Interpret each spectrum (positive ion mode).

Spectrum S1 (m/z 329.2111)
98.9846 21
121.0650 11 C8H9O+
137.0598 24 C8H9O2+
187.1119 15 C13H15O+
209.1325 22 C16H17+
237.1636 12 C18H21+ (C3H8O3 lost)
239.1430 35 C17H19O+ (C4H10O2 lost)
253.1586 15 C18H21O+ (C3H8O2 lost)
255.1743 38 C18H23O+ (C3H6O2 lost)
269.1536 58 C18H21O2+ (C3H8O lost)
283.2057 12 C20H27O+ (CH2O2 lost)
293.1899 38 C21H25O+ (2 H2O lost)
311.2005 98 C21H27O2+ (H2O lost)
329.2110 100 precursor
Interpretation: Ion formula C21H29O3+; adduct and structure open. (p = 1.00). It comes off at 33.2 min.

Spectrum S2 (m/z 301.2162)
159.1167 2 C12H15+
173.0963 3 C12H13O+
173.1325 8 C13H17+
174.0915 2
195.1168 2
209.1325 2
213.1635 2 C16H21+ (C4H8O2 lost)
221.1172 2
223.1480 2 C17H19+ (C3H10O2 lost)
241.1587 1 C17H21O+ (C3H8O lost)
265.1950 8 C20H25+ (2 H2O lost)
283.1700 2
283.2055 20 C20H27O+ (H2O lost)
301.2160 100 precursor
Interpretation: Ion formula C20H29O2+; adduct and structure open. (p = 1.00). It comes off at 33.1 min.

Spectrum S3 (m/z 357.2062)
173.1325 12 C13H17+
209.1325 9 C16H17+
237.1638 12 C18H21+
249.1849 17 C16H25O2+
283.1692 11 C19H23O2+ (C3H6O2 lost)
285.1848 11 C19H25O2+ (C3H4O2 lost)
293.1899 10 C21H25O+ (CH2O2 + H2O lost)
295.2055 9 C21H27O+ (CH2O3 lost)
297.1486 8 C19H21O3+ (C3H8O lost)
297.1848 12 C20H25O2+ (C2H4O2 lost)
311.2004 34 C21H27O2+ (CH2O2 lost)
313.2159 100 C21H29O2+ (CO2 lost)
339.1951 10 C22H27O3+ (H2O lost)
357.2048 18 precursor
Interpretation: Ion formula C22H29O4+; adduct and structure open. (p = 0.99). It comes off at 33.2 min.

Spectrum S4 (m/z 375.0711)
212.1196 11
222.0761 11
269.1535 16
283.1693 13
297.1848 13
301.0706 12 C16H13O6+ (C2H2O3 lost)
311.1641 17
315.0496 11 C16H11O7+ (C2H4O2 lost)
325.0341 100 C17H9O7+ (CH6O2 lost)
329.0654 33 C17H13O7+ (CH2O2 lost)
343.0446 33 C17H11O8+ (CH4O lost)
357.0603 56 C18H13O8+ (H2O lost)
357.1697 12
375.0709 75 precursor
Interpretation: Ion C18H15O9+, likely [M+H]+ of C18H14O9; structure open. (p = 0.92). It comes off at 33.0 min.

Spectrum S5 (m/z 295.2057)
157.0496 25
171.1168 6 C13H15+
185.1326 5 C14H17+
197.1326 3 C15H17+ (C6H10O lost)
199.1482 12 C15H19+ (C6H8O lost)
203.0914 6
209.1325 10 C16H17+ (C5H10O lost)
221.1325 7 C17H17+ (C4H10O lost)
223.1481 27 C17H19+ (C4H8O lost)
235.1482 9 C18H19+ (C3H8O lost)
237.1637 48 C18H21+ (C3H6O lost)
249.1636 3 C19H21+ (C2H6O lost)
277.1950 27 C21H25+ (H2O lost)
295.2055 100 precursor
Interpretation: Tentative composition C21H27O+. (p = 0.82). It comes off at 33.0 min.

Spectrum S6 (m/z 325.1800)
209.1324 33 C16H17+
223.1481 27 C17H19+
235.1480 52 C18H19+ (C3H6O3 lost)
237.1637 31 C18H21+ (C3H4O3 lost)
251.1429 27 C18H19O+ (C3H6O2 lost)
253.1586 69 C18H21O+ (C3H4O2 lost)
265.1586 41 C19H21O+ (C2H4O2 lost)
279.1742 36 C20H23O+ (CH2O2 lost)
283.1692 24 C19H23O2+ (C2H2O lost)
285.0392 37
297.1848 54 C20H25O2+ (CO lost)
307.1691 51 C21H23O2+ (H2O lost)
307.2054 53
325.1798 100 precursor
Interpretation: Ion formula C21H25O3+; adduct and structure open. (p = 0.97). It comes off at 33.2 min.

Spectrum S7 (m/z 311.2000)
120.0446 9
121.0650 6 C8H9O+
171.1168 7 C13H15+
209.1324 13 C16H17+
223.1480 10 C17H19+ (C4H8O2 lost)
237.1637 6 C18H21+ (C3H6O2 lost)
239.1429 7 C17H19O+ (C4H8O lost)
251.1429 11 C18H19O+ (C3H8O lost)
251.1793 6 C19H23+ (C2H4O2 lost)
269.1534 14 C18H21O2+ (C3H6 lost)
275.1791 5 C21H23+ (2 H2O lost)
293.1536 9
293.1898 15 C21H25O+ (H2O lost)
311.2003 100 precursor
Interpretation: Tentative composition C21H27O2+. (p = 0.86) May be an in-source fragment of S1. It comes off at 33.1 min.

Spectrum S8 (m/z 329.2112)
98.9847 21
137.0598 17 C8H9O2+
209.1325 22 C16H17+
239.1431 17 C17H19O+ (C4H10O2 lost)
253.1587 21 C18H21O+ (C3H8O2 lost)
255.1744 22 C18H23O+ (C3H6O2 lost)
265.1951 20 C20H25+ (CH2O2 + H2O lost)
269.1536 34 C18H21O2+ (C3H8O lost)
275.1794 19 C21H23+ (3 H2O lost)
283.2057 32 C20H27O+ (CH2O2 lost)
293.1899 72 C21H25O+ (2 H2O lost)
301.2162 34 C20H29O2+ (CO lost)
311.2005 92 C21H27O2+ (H2O lost)
329.2110 100 precursor
Interpretation: Ion formula C21H29O3+; adduct and structure open. (p = 1.00). It comes off at 32.9 min.

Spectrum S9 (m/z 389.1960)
223.1481 61 C17H19+
225.1274 44 C16H17O+
251.1430 100 C18H19O+
269.1536 73 C18H21O2+
271.1328 32 C17H19O3+
283.1693 67 C19H23O2+
293.1535 36 C20H21O2+ (C2H8O4 lost)
311.1642 59 C20H23O3+ (C2H6O3 lost)
325.1797 50 C21H25O3+ (CH2O2 + H2O lost)
329.1749 31 C20H25O4+ (C2H4O2 lost)
343.1904 43 C21H27O4+ (CH2O2 lost)
352.1179 62
370.1283 50
371.1853 59 C22H27O5+ (H2O lost)
Interpretation: Ion formula C22H29O6+; adduct and structure open. Class: Prenol lipids. May be an in-source fragment. (p = 1.00). It comes off at 32.8 min.

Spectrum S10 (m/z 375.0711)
223.1481 9
237.1638 5
251.1795 7
269.1536 5
283.1693 8
297.1849 12
301.0706 11 C16H13O6+ (C2H2O3 lost)
315.0497 9 C16H11O7+ (C2H4O2 lost)
325.0341 100 C17H9O7+ (CH6O2 lost)
326.0377 6
329.0654 32 C17H13O7+ (CH2O2 lost)
343.0447 29 C17H11O8+ (CH4O lost)
357.0603 55 C18H13O8+ (H2O lost)
375.0709 71 precursor
Interpretation: Ion C18H15O9+, likely [M+H]+ of C18H14O9; structure open. (p = 0.94). It comes off at 32.8 min.

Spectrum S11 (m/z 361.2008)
223.1480 24 C17H19+
241.1586 29 C17H21O+
265.1585 30 C19H21O+ (C2H8O4 lost)
269.1535 29 C18H21O2+ (C3H8O3 lost)
283.1691 75 C19H23O2+ (C2H6O3 lost)
297.1850 20 C20H25O2+ (CH2O2 + H2O lost)
301.1797 33 C19H25O3+ (C2H4O2 lost)
315.1954 47 C20H27O3+ (CH2O2 lost)
325.0704 95
325.1798 35 C21H25O3+ (2 H2O lost)
343.0813 42
343.1903 100 C21H27O4+ (H2O lost)
343.2245 25
361.2007 26 precursor
Interpretation: Ion formula C21H29O5+; adduct and structure open. (p = 0.99). It comes off at 32.6 min.

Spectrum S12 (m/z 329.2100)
95.0860 14 C7H11+
98.9847 14
209.1326 15 C16H17+
235.1481 17 C18H19+ (C3H10O3 lost)
237.1638 13 C18H21+ (C3H8O3 lost)
253.1587 23 C18H21O+ (C3H8O2 lost)
265.1952 24 C20H25+ (CH2O2 + H2O lost)
269.1536 12 C18H21O2+ (C3H8O lost)
275.1794 23 C21H23+ (3 H2O lost)
283.2057 35 C20H27O+ (CH2O2 lost)
293.1899 84 C21H25O+ (2 H2O lost)
301.2162 44 C20H29O2+ (CO lost)
311.2005 89 C21H27O2+ (H2O lost)
329.2110 100 precursor
Interpretation: Ion formula C21H29O3+; adduct and structure open. (p = 0.96). It comes off at 32.6 min.

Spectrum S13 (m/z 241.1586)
69.0706 3 C5H9+
97.0653 4 C6H9O+
119.0858 2 C9H11+
133.1013 4 C10H13+
145.1013 10 C11H13+ (C6H8O lost)
157.1013 6 C12H13+ (C5H8O lost)
159.1169 9 C12H15+ (C5H6O lost)
171.1169 9 C13H15+ (C4H6O lost)
183.1170 16 C14H15+ (C3H6O lost)
185.1326 12 C14H17+ (C3H4O lost)
197.1327 4 C15H17+ (C2H4O lost)
199.1482 9 C15H19+ (C2H2O lost)
223.1482 6 C17H19+ (H2O lost)
241.1587 100 precursor
Interpretation: Ion formula C17H21O+; adduct and structure open. (p = 0.99). It comes off at 32.7 min.

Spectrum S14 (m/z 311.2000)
171.1169 6 C13H15+
209.1325 12 C16H17+
223.1481 8 C17H19+ (C4H8O2 lost)
235.1481 9 C18H19+ (C3H8O2 lost)
237.1638 8 C18H21+ (C3H6O2 lost)
239.1430 10 C17H19O+ (C4H8O lost)
251.1431 12 C18H19O+ (C3H8O lost)
253.1586 14 C18H21O+ (C3H6O lost)
265.1952 6 C20H25+ (CH2O2 lost)
269.1535 9 C18H21O2+ (C3H6 lost)
275.1792 13 C21H23+ (2 H2O lost)
293.1543 6
293.1899 40 C21H25O+ (H2O lost)
311.2004 100 precursor
Interpretation: Ion formula C21H27O2+; adduct and structure open. (p = 1.00). It comes off at 32.9 min.

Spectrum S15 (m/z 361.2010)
223.1481 14 C17H19+
265.1587 33 C19H21O+ (C2H8O4 lost)
269.1535 20 C18H21O2+ (C3H8O3 lost)
283.1692 79 C19H23O2+ (C2H6O3 lost)
301.1798 24 C19H25O3+ (C2H4O2 lost)
307.1693 14 C21H23O2+ (3 H2O lost)
315.0863 14
315.1957 16 C20H27O3+ (CH2O2 lost)
325.0706 34
325.1798 36 C21H25O3+ (2 H2O lost)
343.0815 16
343.1903 100 C21H27O4+ (H2O lost)
343.2241 20
361.2012 15 precursor
Interpretation: Ion formula C21H29O5+; adduct and structure open. (p = 0.99). It comes off at 32.9 min.

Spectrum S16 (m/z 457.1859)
131.0703 9 C6H11O3+
199.1329 7 C11H19O3+
251.1429 15 C18H19O+
293.1533 9 C20H21O2+
295.1329 8 C19H19O3+
321.1486 7 C21H21O3+
339.1588 96 C21H23O4+
340.1621 6
369.1693 8 C22H25O5+ (C3H4O3 lost)
397.1643 100 C23H25O6+ (C2H4O2 lost)
398.1677 7
411.1802 8 C24H27O6+ (CH2O2 lost)
439.1752 9 C25H27O7+ (H2O lost)
457.1855 59 precursor
Interpretation: Ion formula C25H29O8+; adduct and structure open. (p = 0.99). It comes off at 32.8 min.

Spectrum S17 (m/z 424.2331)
223.1480 40 C17H19+
251.1429 47
269.1535 23
283.1691 58 C19H23O2+
297.1485 24 C19H21O3+
300.0865 32
311.1640 46 C20H23O3+
325.1795 25 C21H25O3+ (CH9NO4 lost)
343.1904 49 C21H27O4+ (CH7NO3 lost)
353.1746 29 C22H25O4+ (H9NO3 lost)
356.1490 38
361.2008 48 C21H29O5+ (CH5NO2 lost)
371.1851 100 C22H27O5+ (2 H2O + NH3 lost)
389.1956 79 C22H29O6+ (H2O + NH3 lost)
Interpretation: Ion C22H34NO7+, likely [M+NH4]+ of C22H30O7; structure open. (p = 0.97). It comes off at 32.5 min.
Possible structures for C22H30O7 [M+NH4]+ (probability): C=C1CC23CC1(O)CCC2C1(C=O)CC(O)CC(C)(C(=O)OC)C1C3C(=O)OC 0.18; C=C1C(O)C23CC1(O)CCC2C1(C=O)CCCC(C)(C(=O)OC)C1C3C(=O)OC 0.05; C=C1CC23CC1(O)C(O)CC2C1(C=O)CCCC(C)(C(=O)OC)C1C3C(=O)OC 0.05; C=C1CC23CC1(O)CCC2C1(C=O)CCC(O)C(C)(C(=O)OC)C1C3C(=O)OC 0.04; something else 0.68

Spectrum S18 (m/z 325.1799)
149.0234 24 C8H5O3+
209.1325 31 C16H17+
223.1482 23 C17H19+
235.1481 43 C18H19+ (C3H6O3 lost)
237.1637 30 C18H21+ (C3H4O3 lost)
251.1430 28 C18H19O+ (C3H6O2 lost)
253.1587 52 C18H21O+ (C3H4O2 lost)
265.1586 45 C19H21O+ (C2H4O2 lost)
279.1743 33 C20H23O+ (CH2O2 lost)
283.1693 23 C19H23O2+ (C2H2O lost)
297.1849 45 C20H25O2+ (CO lost)
307.1692 55 C21H23O2+ (H2O lost)
307.2056 37
325.1799 100 precursor
Interpretation: Ion formula C21H25O3+; adduct and structure open. (p = 0.97) Co-elutes with S15, which gives this ion as a fragment: possibly formed in the source. It comes off at 32.9 min.

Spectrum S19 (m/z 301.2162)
155.0856 5 C12H11+
159.1170 4 C12H15+
173.0963 9 C12H13O+
173.1326 9 C13H17+
195.1170 5
201.1640 5 C15H21+
209.1326 6
213.1275 4 C15H17O+ (C5H12O lost)
223.1481 5 C17H19+ (C3H10O2 lost)
225.1638 5 C17H21+ (C3H8O2 lost)
239.1795 3 C18H23+ (C2H6O2 lost)
265.1952 23 C20H25+ (2 H2O lost)
283.2057 50 C20H27O+ (H2O lost)
301.2162 100 precursor
Interpretation: Ion formula C20H29O2+; adduct and structure open. (p = 1.00). It comes off at 32.8 min.

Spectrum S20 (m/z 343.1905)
159.1168 28 C12H15+
223.1481 32 C17H19+
225.1638 26 C17H21+
235.1481 22 C18H19+
269.1535 34 C18H21O2+ (C3H6O2 lost)
269.1899 30 C19H25O+ (C2H2O3 lost)
279.1743 33 C20H23O+ (CH2O2 + H2O lost)
283.1692 58 C19H23O2+ (C2H4O2 lost)
285.1848 30 C19H25O2+ (C2H2O2 lost)
297.1849 61 C20H25O2+ (CH2O2 lost)
299.2006 32 C20H27O2+ (CO2 lost)
325.1797 66 C21H25O3+ (H2O lost)
325.2160 29
343.1903 100 precursor
Interpretation: Ion formula C21H27O4+; adduct and structure open. (p = 0.99). It comes off at 32.7 min.

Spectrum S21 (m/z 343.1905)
159.1168 18 C12H15+
203.1066 20 C13H15O2+
223.1481 19 C17H19+
235.1481 20 C18H19+
253.1586 20 C18H21O+ (C3H6O3 lost)
269.1534 20 C18H21O2+ (C3H6O2 lost)
269.1899 23 C19H25O+ (C2H2O3 lost)
279.1743 19 C20H23O+ (CH2O2 + H2O lost)
283.1692 45 C19H23O2+ (C2H4O2 lost)
297.1849 38 C20H25O2+ (CH2O2 lost)
307.1692 18 C21H23O2+ (2 H2O lost)
325.1798 52 C21H25O3+ (H2O lost)
325.2157 22
343.1904 100 precursor
Interpretation: Ion formula C21H27O4+; adduct and structure open. (p = 0.99). It comes off at 32.9 min.

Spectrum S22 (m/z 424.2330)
223.1481 37 C17H19+
251.1429 47
269.1535 38
283.1691 59 C19H23O2+
293.1534 23 C20H21O2+
301.1799 25 C19H25O3+
311.1640 57 C20H23O3+
325.1796 34 C21H25O3+ (CH9NO4 lost)
329.1746 23 C20H25O4+ (C2H9NO3 lost)
343.1902 70 C21H27O4+ (CH7NO3 lost)
353.1745 28 C22H25O4+ (H9NO3 lost)
361.2008 48 C21H29O5+ (CH5NO2 lost)
371.1852 100 C22H27O5+ (2 H2O + NH3 lost)
389.1956 74 C22H29O6+ (H2O + NH3 lost)
Interpretation: Ion C22H34NO7+, likely [M+NH4]+ of C22H30O7; structure open. (p = 0.98). It comes off at 32.8 min.
Possible structures for C22H30O7 [M+NH4]+ (probability): C=C1CC23CC1(O)CCC2C1(C=O)CC(O)CC(C)(C(=O)OC)C1C3C(=O)OC 0.18; C=C1C(O)C23CC1(O)CCC2C1(C=O)CCCC(C)(C(=O)OC)C1C3C(=O)OC 0.05; C=C1CC23CC1(O)C(O)CC2C1(C=O)CCCC(C)(C(=O)OC)C1C3C(=O)OC 0.05; C=C1CC23CC1(O)CCC2C1(C=O)CCC(O)C(C)(C(=O)OC)C1C3C(=O)OC 0.04; something else 0.68

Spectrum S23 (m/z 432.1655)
220.0604 23 C11H10NO4+
222.0760 35 C11H12NO4+
371.1125 4 C20H19O7+ (C2H7NO lost)
396.1440 100 C22H22NO6+ (2 H2O lost)
397.1473 6
414.1544 69 C22H24NO7+ (H2O lost)
415.1578 5
Interpretation: Ion C22H26NO8+, likely [M+H]+ of C22H25NO8; structure open. (p = 0.86). It comes off at 33.3 min.

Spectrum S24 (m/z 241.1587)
69.0706 4 C5H9+
97.0653 4 C6H9O+
133.1013 5 C10H13+
145.1012 10 C11H13+ (C6H8O lost)
157.1013 6 C12H13+ (C5H8O lost)
159.1169 10 C12H15+ (C5H6O lost)
171.1169 8 C13H15+ (C4H6O lost)
183.1169 17 C14H15+ (C3H6O lost)
185.0962 2 C13H13O+ (C4H8 lost)
185.1326 12 C14H17+ (C3H4O lost)
197.1326 4 C15H17+ (C2H4O lost)
199.1481 8 C15H19+ (C2H2O lost)
223.1478 6 C17H19+ (H2O lost)
241.1586 100 precursor
Interpretation: Ion formula C17H21O+; adduct and structure open. (p = 0.99). It comes off at 33.0 min.

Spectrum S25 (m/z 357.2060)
161.1072 37
177.0910 24 C11H13O2+
209.1324 64 C16H17+
237.1637 62 C18H21+
249.1848 79 C16H25O2+
265.1586 30 C19H21O+ (C3H8O3 lost)
283.1691 86 C19H23O2+ (C3H6O2 lost)
297.1487 34 C19H21O3+ (C3H8O lost)
297.1847 93 C20H25O2+ (C2H4O2 lost)
311.2004 53 C21H27O2+ (CH2O2 lost)
313.2159 100 C21H29O2+ (CO2 lost)
339.0498 27
339.1951 37 C22H27O3+ (H2O lost)
357.2052 75 precursor
Interpretation: Ion formula C22H29O4+; adduct and structure open. (p = 0.99). It comes off at 33.0 min.

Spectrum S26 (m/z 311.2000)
187.1118 8 C13H15O+
209.1324 9 C16H17+
213.1273 6 C15H17O+ (C6H10O lost)
223.1480 5 C17H19+ (C4H8O2 lost)
235.1480 11 C18H19+ (C3H8O2 lost)
237.1274 5 C17H17O+ (C4H10O lost)
237.1637 7 C18H21+ (C3H6O2 lost)
239.1430 14 C17H19O+ (C4H8O lost)
251.1429 10 C18H19O+ (C3H8O lost)
253.1585 20 C18H21O+ (C3H6O lost)
265.1949 6 C20H25+ (CH2O2 lost)
275.1792 13 C21H23+ (2 H2O lost)
293.1898 50 C21H25O+ (H2O lost)
311.2003 100 precursor
Interpretation: Ion formula C21H27O2+; adduct and structure open. (p = 0.97). It comes off at 32.6 min.

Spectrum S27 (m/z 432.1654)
220.0604 23 C11H10NO4+
222.0760 31 C11H12NO4+
371.1124 5 C20H19O7+ (C2H7NO lost)
396.1439 100 C22H22NO6+ (2 H2O lost)
397.1474 4
414.1544 75 C22H24NO7+ (H2O lost)
415.1578 4
432.1656 4 precursor
Interpretation: Ion C22H26NO8+, likely [M+H]+ of C22H25NO8; structure open. (p = 0.86). It comes off at 32.7 min.

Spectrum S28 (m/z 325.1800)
149.0232 25 C8H5O3+
209.1323 24 C16H17+
223.1479 24 C17H19+
235.1479 45 C18H19+ (C3H6O3 lost)
237.1635 35 C18H21+ (C3H4O3 lost)
251.1428 25 C18H19O+ (C3H6O2 lost)
253.1585 52 C18H21O+ (C3H4O2 lost)
265.1584 35 C19H21O+ (C2H4O2 lost)
279.1741 27 C20H23O+ (CH2O2 lost)
283.1691 19 C19H23O2+ (C2H2O lost)
297.1846 56 C20H25O2+ (CO lost)
307.1690 44 C21H23O2+ (H2O lost)
307.2054 38
325.1796 100 precursor
Interpretation: Ion formula C21H25O3+; adduct and structure open. (p = 0.97). It comes off at 32.7 min.

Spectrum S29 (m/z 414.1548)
220.0604 27 C11H10NO4+
222.0760 9 C11H12NO4+
227.0889 10
267.1202 6
283.1693 3
287.0547 4 C15H11O6+
323.0914 5 C19H15O5+ (C3H9NO2 lost)
351.0862 6 C20H15O6+ (C2H9NO lost)
372.2221 6
378.1335 4
396.1440 97 C22H22NO6+ (H2O lost)
397.0919 12
397.1468 6
414.1550 100 precursor
Interpretation: Ion formula C22H24NO7+; adduct and structure open. (p = 0.93). It comes off at 33.0 min.

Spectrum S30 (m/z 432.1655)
220.0604 22 C11H10NO4+
222.0760 36 C11H12NO4+
371.1123 4
378.1332 3
396.1440 100 C22H22NO6+ (2 H2O lost)
397.1473 6
414.1544 68 C22H24NO7+ (H2O lost)
415.1580 5
Interpretation: Ion C22H26NO8+, likely [M+H]+ of C22H25NO8; structure open. (p = 0.86). It comes off at 33.0 min.

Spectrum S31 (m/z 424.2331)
213.1484 100 C12H21O3+
223.1481 35 C17H19+
251.1429 44
269.1534 49
283.1691 63 C19H23O2+
285.1485 26
301.1798 41 C19H25O3+
311.1640 63 C20H23O3+
325.1796 40 C21H25O3+ (CH9NO4 lost)
329.1746 35 C20H25O4+ (C2H9NO3 lost)
343.1902 88 C21H27O4+ (CH7NO3 lost)
361.2008 40 C21H29O5+ (CH5NO2 lost)
371.1852 97 C22H27O5+ (2 H2O + NH3 lost)
389.1957 58 C22H29O6+ (H2O + NH3 lost)
Interpretation: Ion C22H34NO7+, likely [M+NH4]+ of C22H30O7; structure open. (p = 0.98). It comes off at 33.1 min.
Possible structures for C22H30O7 [M+NH4]+ (probability): C=C1CC23CC1(O)CCC2C1(C=O)CC(O)CC(C)(C(=O)OC)C1C3C(=O)OC 0.07; C=C1C(O)C23CC1(O)CCC2C1(C=O)CCCC(C)(C(=O)OC)C1C3C(=O)OC 0.03; something else 0.90

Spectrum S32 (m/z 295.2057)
157.0496 13
171.1168 5 C13H15+
185.1325 3 C14H17+
199.1481 16 C15H19+ (C6H8O lost)
203.0914 3
213.1637 3 C16H21+ (C5H6O lost)
221.1325 6 C17H17+ (C4H10O lost)
223.1481 31 C17H19+ (C4H8O lost)
235.1480 5 C18H19+ (C3H8O lost)
237.1637 50 C18H21+ (C3H6O lost)
239.1794 4 C18H23+ (C3H4O lost)
251.1793 3 C19H23+ (C2H4O lost)
277.1950 22 C21H25+ (H2O lost)
295.2055 100 precursor
Interpretation: Tentative composition C21H27O+. (p = 0.82). It comes off at 32.7 min.

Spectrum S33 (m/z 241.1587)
69.0706 4 C5H9+
97.0653 4 C6H9O+
103.0758 3
133.1013 5 C10H13+
145.1012 8 C11H13+ (C6H8O lost)
157.1013 7 C12H13+ (C5H8O lost)
159.1169 9 C12H15+ (C5H6O lost)
171.1169 7 C13H15+ (C4H6O lost)
183.1169 15 C14H15+ (C3H6O lost)
185.1326 11 C14H17+ (C3H4O lost)
197.1326 3 C15H17+ (C2H4O lost)
199.1481 8 C15H19+ (C2H2O lost)
223.1478 6 C17H19+ (H2O lost)
241.1586 100 precursor
Interpretation: Ion formula C17H21O+; adduct and structure open. (p = 0.99). It comes off at 33.3 min.

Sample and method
Sample origin: Aspergillus nidulans
Mass spectrometer: Q Exactive
Preparation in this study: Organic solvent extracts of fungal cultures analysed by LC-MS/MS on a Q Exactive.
Strain: FGSC A4
Extract: organic solvent extract
Genotype: wild type
Data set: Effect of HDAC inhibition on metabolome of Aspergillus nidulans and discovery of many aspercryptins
